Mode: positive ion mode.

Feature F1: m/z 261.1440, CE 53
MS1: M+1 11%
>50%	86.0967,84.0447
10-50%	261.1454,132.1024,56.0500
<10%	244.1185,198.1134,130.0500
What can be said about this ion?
Formula C11H20N2O5, ion [M+H]+. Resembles gamma-Glutamylleucine (CC(C)CC(N=C(O)CCC(N)C(=O)O)C(=O)O) but not peak for peak; possibly an isomer. Elutes at 9.6 min.
Peaks: 56.0500 = C3H6N+ | 84.0447 = C4H6NO+ loss of C7H15NO4 | 86.0967 = C5H12N+ loss of C6H9NO5 | 130.0500 = C5H8NO3+ loss of C6H13NO2 | 132.1024 = C6H14NO2+ loss of C5H7NO3 | 198.1134 = C10H16NO3+ loss of CH5NO2 | 244.1185 = C11H18NO5+ loss of NH3 | 261.1454 = C11H21N2O5+ (precursor)

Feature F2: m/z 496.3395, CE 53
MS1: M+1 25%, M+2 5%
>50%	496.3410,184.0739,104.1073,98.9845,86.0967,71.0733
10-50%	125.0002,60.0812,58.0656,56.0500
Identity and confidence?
Fragments are those of a lysophosphatidylcholine. Mass fits LPC 16:0, C24H50NO7P, as [M+H]+. Elutes at 9.5 min.
Peaks: 56.0500 = C3H6N+ | 58.0656 = C3H8N+ | 60.0812 = C3H10N+ | 86.0967 = C5H12N+ | 98.9845 = H4O4P+ | 104.1073 = C5H14NO+ | 125.0002 = C2H6O4P+ | 184.0739 = C5H15NO4P+ | 496.3410 = C24H51NO7P+ (precursor)

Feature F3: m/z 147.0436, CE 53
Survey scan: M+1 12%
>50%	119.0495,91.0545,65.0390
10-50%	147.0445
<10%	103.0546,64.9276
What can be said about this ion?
Ion formula C9H7O2+; adduct and structure open. (p = 1.00). Elutes at 10.0 min.
Peaks: 65.0390 = C5H5+ loss of C4H2O2 | 91.0545 = C7H7+ loss of C2O2 | 103.0546 = C8H7+ loss of CO2 | 119.0495 = C8H7O+ loss of CO | 147.0445 = C9H7O2+ (precursor)

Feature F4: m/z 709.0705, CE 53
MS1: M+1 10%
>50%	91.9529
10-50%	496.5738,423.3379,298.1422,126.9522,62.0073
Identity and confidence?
No confident match or formula. Elutes at 9.8 min.

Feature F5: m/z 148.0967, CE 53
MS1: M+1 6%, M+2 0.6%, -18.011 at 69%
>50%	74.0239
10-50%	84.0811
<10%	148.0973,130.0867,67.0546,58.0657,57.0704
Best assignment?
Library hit: Hydroxyisoleucine; C6H13NO3; [M+H]+; CC(O)C(C)C(N)C(=O)O. Elutes at 9.6 min.
Peaks: 57.0704 = C4H9+ loss of C2H5NO3 | 58.0657 = C3H8N+ loss of C3H6O3 | 67.0546 = C5H7+ loss of CH7NO3 | 74.0239 = C2H4NO2+ loss of C4H10O | 84.0811 = C5H10N+ loss of CH2O2 + H2O | 130.0867 = C6H12NO2+ loss of H2O | 148.0973 = C6H14NO3+ (precursor)

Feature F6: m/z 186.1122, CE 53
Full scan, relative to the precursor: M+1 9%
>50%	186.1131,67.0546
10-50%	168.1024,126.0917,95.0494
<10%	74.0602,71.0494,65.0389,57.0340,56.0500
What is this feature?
Ion formula C9H16NO3+; adduct and structure open. (p = 1.00). Elutes at 9.4 min.
Peaks: 56.0500 = C3H6N+ loss of C6H10O3 | 57.0340 = C3H5O+ loss of C6H11NO2 | 65.0389 = C5H5+ loss of C4H11NO3 | 67.0546 = C5H7+ loss of C4H9NO3 | 71.0494 = C4H7O+ loss of C5H9NO2 | 74.0602 = C3H8NO+ loss of C6H8O2 | 95.0494 = C6H7O+ loss of C3H9NO2 | 126.0917 = C7H12NO+ loss of C2H4O2 | 168.1024 = C9H14NO2+ loss of H2O | 186.1131 = C9H16NO3+ (precursor)

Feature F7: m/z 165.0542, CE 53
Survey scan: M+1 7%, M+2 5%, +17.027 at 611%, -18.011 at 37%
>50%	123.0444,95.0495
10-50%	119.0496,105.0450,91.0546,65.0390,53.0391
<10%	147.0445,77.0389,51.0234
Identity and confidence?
Ion formula C9H9O3+; adduct and structure open. (p = 1.00). Elutes at 10.0 min.
Peaks: 51.0234 = C4H3+ loss of C5H6O3 | 53.0391 = C4H5+ loss of C5H4O3 | 65.0390 = C5H5+ loss of C4H4O3 | 77.0389 = C6H5+ loss of C3H4O3 | 91.0546 = C7H7+ loss of C2H2O3 | 95.0495 = C6H7O+ loss of C3H2O2 | 119.0496 = C8H7O+ loss of CH2O2 | 123.0444 = C7H7O2+ loss of C2H2O | 147.0445 = C9H7O2+ loss of H2O

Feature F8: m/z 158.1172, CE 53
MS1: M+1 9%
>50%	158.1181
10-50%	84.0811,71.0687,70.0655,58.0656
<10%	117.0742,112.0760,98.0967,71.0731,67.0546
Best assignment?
Ion formula C8H16NO2+; adduct and structure open. (p = 0.98). Elutes at 10.4 min.
Peaks: 58.0656 = C3H8N+ loss of C5H8O2 | 67.0546 = C5H7+ loss of C3H9NO2 | 70.0655 = C4H8N+ loss of C4H8O2 | 84.0811 = C5H10N+ loss of C3H6O2 | 98.0967 = C6H12N+ loss of C2H4O2 | 112.0760 = C6H10NO+ loss of C2H6O | 158.1181 = C8H16NO2+ (precursor)

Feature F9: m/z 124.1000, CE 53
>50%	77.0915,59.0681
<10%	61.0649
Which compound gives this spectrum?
No confident match or formula. Elutes at 9.6 min.

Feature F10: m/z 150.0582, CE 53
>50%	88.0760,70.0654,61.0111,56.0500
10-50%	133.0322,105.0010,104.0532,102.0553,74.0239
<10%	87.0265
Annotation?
Tentative: Methionine (C5H11NO2S, [M+H]+), CSCCC(N)C(=O)O, or a close isomer. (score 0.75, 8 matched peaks). Elutes at 9.6 min.
Peaks: 56.0500 = C3H6N+ loss of C2H6O2S | 61.0111 = C2H5S+ loss of C3H7NO2 | 70.0654 = C4H8N+ loss of CH4O2S | 87.0265 = C4H7S+ loss of CH5NO2 | 102.0553 = C4H8NO2+ loss of CH4S | 104.0532 = C4H10NS+ loss of CH2O2 | 133.0322 = C5H9O2S+ loss of NH3

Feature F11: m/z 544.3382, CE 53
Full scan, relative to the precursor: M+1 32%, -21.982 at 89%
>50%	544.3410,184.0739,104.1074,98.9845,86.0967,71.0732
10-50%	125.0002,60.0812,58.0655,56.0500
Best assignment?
Level 3: LPC 20:4 | C28H50NO7P | [M+H]+. Elutes at 9.7 min.
Peaks: 56.0500 = C3H6N+ | 58.0655 = C3H8N+ | 60.0812 = C3H10N+ | 86.0967 = C5H12N+ | 98.9845 = H4O4P+ | 104.1074 = C5H14NO+ | 125.0002 = C2H6O4P+ | 184.0739 = C5H15NO4P+ | 544.3410 = C28H51NO7P+ (precursor)

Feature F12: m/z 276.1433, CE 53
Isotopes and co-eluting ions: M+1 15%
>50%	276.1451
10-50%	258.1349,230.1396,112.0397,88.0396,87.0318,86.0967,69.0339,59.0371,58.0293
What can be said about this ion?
Ion formula C12H22NO6+; adduct and structure open. (p = 0.99). Elutes at 9.7 min.
Peaks: 58.0293 = C2H4NO+ | 69.0339 = C4H5O+ | 86.0967 = C5H12N+ loss of C7H10O6 | 88.0396 = C3H6NO2+ loss of C9H16O4 | 112.0397 = C5H6NO2+ loss of C7H16O4 | 230.1396 = C11H20NO4+ loss of CH2O2 | 258.1349 = C12H20NO5+ loss of H2O | 276.1451 = C12H22NO6+ (precursor)
Chance of each structure for C12H23NO7 [M+H-H2O]+: CC(C)CC(NC(C=O)C(O)C(O)C(O)CO)C(=O)O 7% | CCC(C)C(NC(C=O)C(O)C(O)C(O)CO)C(=O)O (in silico) 5% | not listed 88%

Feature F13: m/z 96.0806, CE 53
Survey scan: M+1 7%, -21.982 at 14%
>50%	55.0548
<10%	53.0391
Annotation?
Ion formula C6H10N+; adduct and structure open. (p = 0.99). Elutes at 9.7 min.
Peaks: 53.0391 = C4H5+ loss of C2H5N | 55.0548 = C4H7+ loss of C2H3N

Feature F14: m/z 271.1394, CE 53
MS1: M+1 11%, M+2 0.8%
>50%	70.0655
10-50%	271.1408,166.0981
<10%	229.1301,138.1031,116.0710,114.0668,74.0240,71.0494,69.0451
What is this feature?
Likely formula C11H18N4O4 ([M+H]+, ion C11H19N4O4+). (p = 0.99). Elutes at 9.5 min.
Peaks: 69.0451 = C3H5N2+ | 70.0655 = C4H8N+ | 71.0494 = C4H7O+ | 74.0240 = C2H4NO2+ loss of C9H15N3O2 | 114.0668 = C4H8N3O+ loss of C7H11NO3 | 116.0710 = C5H10NO2+ loss of C6H9N3O2 | 138.1031 = C7H12N3+ loss of C4H7NO4 | 166.0981 = C8H12N3O+ loss of C3H7NO3 | 229.1301 = C9H17N4O3+ loss of C2H2O | 271.1408 = C11H19N4O4+ (precursor)
Chance of each structure for C11H18N4O4 [M+H]+: CC(=O)NC(CCCN=C1NC(=O)C(C)N1)C(=O)O (in silico) 16% | not listed 84%

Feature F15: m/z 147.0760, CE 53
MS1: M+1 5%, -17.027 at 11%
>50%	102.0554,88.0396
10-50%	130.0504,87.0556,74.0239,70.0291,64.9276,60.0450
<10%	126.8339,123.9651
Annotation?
C5H10N2O3, [M+H]+: Asparagine methyl ester or an isomer (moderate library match). COC(=O)C(N)CC(N)=O. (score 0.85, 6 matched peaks). Elutes at 9.6 min.
Peaks: 60.0450 = C2H6NO+ loss of C3H5NO2 | 70.0291 = C3H4NO+ loss of C2H7NO2 | 87.0556 = C3H7N2O+ loss of C2H4O2 | 88.0396 = C3H6NO2+ loss of C2H5NO | 102.0554 = C4H8NO2+ loss of CH3NO | 130.0504 = C5H8NO3+ loss of NH3

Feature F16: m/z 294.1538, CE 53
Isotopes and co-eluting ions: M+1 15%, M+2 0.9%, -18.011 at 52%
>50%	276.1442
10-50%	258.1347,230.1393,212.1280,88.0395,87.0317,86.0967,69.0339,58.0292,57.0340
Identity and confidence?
Likely formula C12H23NO7 ([M+H]+, ion C12H24NO7+). (p = 0.93). Elutes at 9.5 min.
Peaks: 57.0340 = C3H5O+ | 58.0292 = C2H4NO+ | 69.0339 = C4H5O+ | 86.0967 = C5H12N+ | 88.0395 = C3H6NO2+ | 212.1280 = C11H18NO3+ loss of CH6O4 | 230.1393 = C11H20NO4+ loss of CH2O2 + H2O | 258.1347 = C12H20NO5+ loss of 2 H2O | 276.1442 = C12H22NO6+ loss of H2O
Chance of each structure for C12H23NO7 [M+H]+: CC(C)CC(NC(C=O)C(O)C(O)C(O)CO)C(=O)O 15% | CCC(C)C(NC(C=O)C(O)C(O)C(O)CO)C(=O)O (in silico) 5% | not listed 80%

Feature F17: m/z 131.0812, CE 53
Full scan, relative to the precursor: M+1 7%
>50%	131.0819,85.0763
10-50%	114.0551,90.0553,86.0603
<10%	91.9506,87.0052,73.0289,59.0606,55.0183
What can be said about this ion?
Ion formula C5H11N2O2+; adduct and structure open. (p = 1.00). Elutes at 9.9 min.
Peaks: 55.0183 = C3H3O+ loss of C2H8N2O | 59.0606 = C2H7N2+ loss of C3H4O2 | 73.0289 = C3H5O2+ loss of C2H6N2 | 85.0763 = C4H9N2+ loss of CH2O2 | 86.0603 = C4H8NO+ loss of CH3NO | 90.0553 = C3H8NO2+ loss of C2H3N | 114.0551 = C5H8NO2+ loss of NH3 | 131.0819 = C5H11N2O2+ (precursor)

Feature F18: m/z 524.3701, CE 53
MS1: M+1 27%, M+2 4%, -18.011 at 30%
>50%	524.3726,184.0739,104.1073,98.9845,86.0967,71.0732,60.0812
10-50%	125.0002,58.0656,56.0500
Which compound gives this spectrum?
lysophosphatidylcholine; LPC 18:0; C26H54NO7P; [M+H]+. Elutes at 9.4 min.
Peaks: 56.0500 = C3H6N+ | 58.0656 = C3H8N+ | 60.0812 = C3H10N+ | 86.0967 = C5H12N+ | 98.9845 = H4O4P+ | 104.1073 = C5H14NO+ | 125.0002 = C2H6O4P+ | 184.0739 = C5H15NO4P+ | 524.3726 = C26H55NO7P+ (precursor)

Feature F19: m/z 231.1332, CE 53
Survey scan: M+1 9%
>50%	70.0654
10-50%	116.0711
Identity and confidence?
Ion formula C10H19N2O4+; adduct and structure open. (p = 0.98). Elutes at 10.2 min.
Peaks: 70.0654 = C4H8N+ loss of C6H11NO4 | 116.0711 = C5H10NO2+ loss of C5H9NO2
Chance of each structure for C5H9NO2 [2M+H]+: Proline, O=C(O)C1CCCN1 30% | not listed 70%

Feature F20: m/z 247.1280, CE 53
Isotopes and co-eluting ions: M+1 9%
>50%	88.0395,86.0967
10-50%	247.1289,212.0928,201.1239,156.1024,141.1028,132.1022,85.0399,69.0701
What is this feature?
Tentative: aspartylleucine (C10H18N2O5, [M+H]+), CC(C)CC(NC(=O)C(N)CC(=O)O)C(=O)O, or a close isomer. Elutes at 9.9 min.
Peaks: 69.0701 = C5H9+ loss of C5H10N2O5 | 85.0399 = C3H5N2O+ loss of C7H14O4 | 86.0967 = C5H12N+ loss of C5H7NO5 | 88.0395 = C3H6NO2+ loss of C7H13NO3 | 132.1022 = C6H14NO2+ loss of C4H5NO3 | 141.1028 = C7H13N2O+ loss of C3H6O4 | 156.1024 = C8H14NO2+ loss of C2H5NO3 | 201.1239 = C9H17N2O3+ loss of CH2O2 | 212.0928 = C10H14NO4+ loss of H2O + NH3 | 247.1289 = C10H19N2O5+ (precursor)

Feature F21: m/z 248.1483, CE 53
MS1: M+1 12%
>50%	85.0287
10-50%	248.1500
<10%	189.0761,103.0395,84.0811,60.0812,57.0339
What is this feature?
Lipid: CAR 4:0;O (C11H21NO5, [M+H]+). Elutes at 9.9 min.
Peaks: 57.0339 = C3H5O+ loss of C8H17NO4 | 60.0812 = C3H10N+ loss of C8H12O5 | 84.0811 = C5H10N+ loss of C6H12O5 | 85.0287 = C4H5O2+ loss of C7H17NO3 | 103.0395 = C4H7O3+ loss of C7H15NO2 | 189.0761 = C8H13O5+ loss of C3H9N | 248.1500 = C11H22NO5+ (precursor)

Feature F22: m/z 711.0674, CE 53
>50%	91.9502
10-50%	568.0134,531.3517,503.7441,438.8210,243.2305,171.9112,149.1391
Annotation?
Unknown. Elutes at 9.7 min.

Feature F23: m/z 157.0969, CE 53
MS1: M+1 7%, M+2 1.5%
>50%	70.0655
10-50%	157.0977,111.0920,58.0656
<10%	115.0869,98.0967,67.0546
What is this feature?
Likely formula C7H12N2O2 ([M+H]+, ion C7H13N2O2+). Likely class: Carboxylic acids and derivatives. (p = 0.88). Elutes at 9.9 min.
Peaks: 58.0656 = C3H8N+ loss of C4H5NO2 | 67.0546 = C5H7+ loss of C2H6N2O2 | 70.0655 = C4H8N+ loss of C3H5NO2 | 98.0967 = C6H12N+ loss of CHNO2 | 111.0920 = C6H11N2+ loss of CH2O2 | 115.0869 = C5H11N2O+ loss of C2H2O | 157.0977 = C7H13N2O2+ (precursor)
Chance of each structure for C7H12N2O2 [M+H]+: 4-Homoectoine, CC1=NCCCC(C(=O)O)N1 17% | not listed 83%

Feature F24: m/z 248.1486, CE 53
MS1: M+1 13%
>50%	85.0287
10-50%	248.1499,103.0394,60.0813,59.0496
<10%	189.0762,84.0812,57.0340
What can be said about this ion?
Lipid CAR 4:0;O (C11H21NO5, [M+H]+), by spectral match. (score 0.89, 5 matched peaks). Elutes at 9.5 min.
Peaks: 60.0813 = C3H10N+ loss of C8H12O5 | 85.0287 = C4H5O2+ loss of C7H17NO3 | 103.0394 = C4H7O3+ loss of C7H15NO2 | 189.0762 = C8H13O5+ loss of C3H9N | 248.1499 = C11H22NO5+ (precursor)

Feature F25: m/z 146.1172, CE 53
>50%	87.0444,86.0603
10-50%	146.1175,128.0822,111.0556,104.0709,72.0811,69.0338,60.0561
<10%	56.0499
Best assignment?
Ion formula C7H16NO2+; adduct and structure open. Possibly formed in the source. (p = 1.00). Elutes at 9.4 min.
Peaks: 56.0499 = C3H6N+ loss of C4H10O2 | 69.0338 = C4H5O+ loss of C3H11NO | 72.0811 = C4H10N+ loss of C3H6O2 | 86.0603 = C4H8NO+ loss of C3H8O | 87.0444 = C4H7O2+ loss of C3H9N | 104.0709 = C4H10NO2+ loss of C3H6 | 146.1175 = C7H16NO2+ (precursor)

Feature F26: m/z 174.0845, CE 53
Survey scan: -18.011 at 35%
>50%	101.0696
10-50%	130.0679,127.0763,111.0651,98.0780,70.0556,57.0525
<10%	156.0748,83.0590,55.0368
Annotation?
Not annotated. Elutes at 10.1 min.

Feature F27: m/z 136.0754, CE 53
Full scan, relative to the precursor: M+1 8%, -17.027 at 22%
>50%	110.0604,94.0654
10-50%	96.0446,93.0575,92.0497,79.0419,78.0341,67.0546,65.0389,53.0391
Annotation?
Ion formula C8H10NO+; adduct and structure open. (p = 1.00). Elutes at 10.1 min.
Peaks: 53.0391 = C4H5+ loss of C4H5NO | 65.0389 = C5H5+ loss of C3H5NO | 67.0546 = C5H7+ loss of C3H3NO | 78.0341 = C5H4N+ loss of C3H6O | 79.0419 = C5H5N+• | 92.0497 = C6H6N+ loss of C2H4O | 93.0575 = C6H7N+• | 94.0654 = C6H8N+ loss of C2H2O | 96.0446 = C5H6NO+ loss of C3H4 | 110.0604 = C6H8NO+ loss of C2H2

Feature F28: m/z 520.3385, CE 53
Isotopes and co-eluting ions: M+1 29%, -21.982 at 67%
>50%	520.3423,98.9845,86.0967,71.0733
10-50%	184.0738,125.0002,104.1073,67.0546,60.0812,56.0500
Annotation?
LPC 18:2, C26H50NO7P, [M+H]+; lysophosphatidylcholine by its class-specific fragments. Double-bond position and branching are not determined. Elutes at 9.8 min.
Peaks: 56.0500 = C3H6N+ | 60.0812 = C3H10N+ | 67.0546 = C5H7+ | 86.0967 = C5H12N+ | 98.9845 = H4O4P+ | 104.1073 = C5H14NO+ | 125.0002 = C2H6O4P+ | 184.0738 = C5H15NO4P+ | 520.3423 = C26H51NO7P+ (precursor)

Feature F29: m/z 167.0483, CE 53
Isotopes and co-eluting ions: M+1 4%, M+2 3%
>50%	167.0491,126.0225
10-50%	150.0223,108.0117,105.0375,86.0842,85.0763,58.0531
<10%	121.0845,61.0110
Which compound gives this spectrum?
Ion formula C4H11N2O3S+; adduct and structure open. (p = 0.99). Elutes at 9.6 min.
Peaks: 61.0110 = C2H5S+ loss of C2H6N2O3 | 85.0763 = C4H9N2+ loss of H2O3S | 108.0117 = C2H6NO2S+ loss of C2H5NO | 126.0225 = C2H8NO3S+ loss of C2H3N | 150.0223 = C4H8NO3S+ loss of NH3 | 167.0491 = C4H11N2O3S+ (precursor)

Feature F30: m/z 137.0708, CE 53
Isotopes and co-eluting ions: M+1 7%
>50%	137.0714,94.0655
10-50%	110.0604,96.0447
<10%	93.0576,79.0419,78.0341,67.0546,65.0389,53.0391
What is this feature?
Putatively 1-Methylnicotinamide (C7H9N2O, [M]+): O=C(N)c1ccc[n+](C)c1 Regioisomers cannot be ruled out by MS2. Elutes at 9.4 min.
Peaks: 53.0391 = C4H5+ loss of C3H4N2O | 65.0389 = C5H5+ loss of C2H4N2O | 67.0546 = C5H7+ loss of C2H2N2O | 78.0341 = C5H4N+ loss of C2H5NO | 93.0576 = C6H7N+• | 94.0655 = C6H8N+ loss of HNCO | 96.0447 = C5H6NO+ loss of C2H3N | 110.0604 = C6H8NO+ loss of HCN | 137.0714 = C7H9N2O+ (precursor)

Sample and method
Species: Rattus norvegicus
Acquired on: Thermo Q Exactive Orbitrap
Health: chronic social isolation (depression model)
Treatment: vehicle (saline)
Material: serum
Time: 3 weeks treatment
Sample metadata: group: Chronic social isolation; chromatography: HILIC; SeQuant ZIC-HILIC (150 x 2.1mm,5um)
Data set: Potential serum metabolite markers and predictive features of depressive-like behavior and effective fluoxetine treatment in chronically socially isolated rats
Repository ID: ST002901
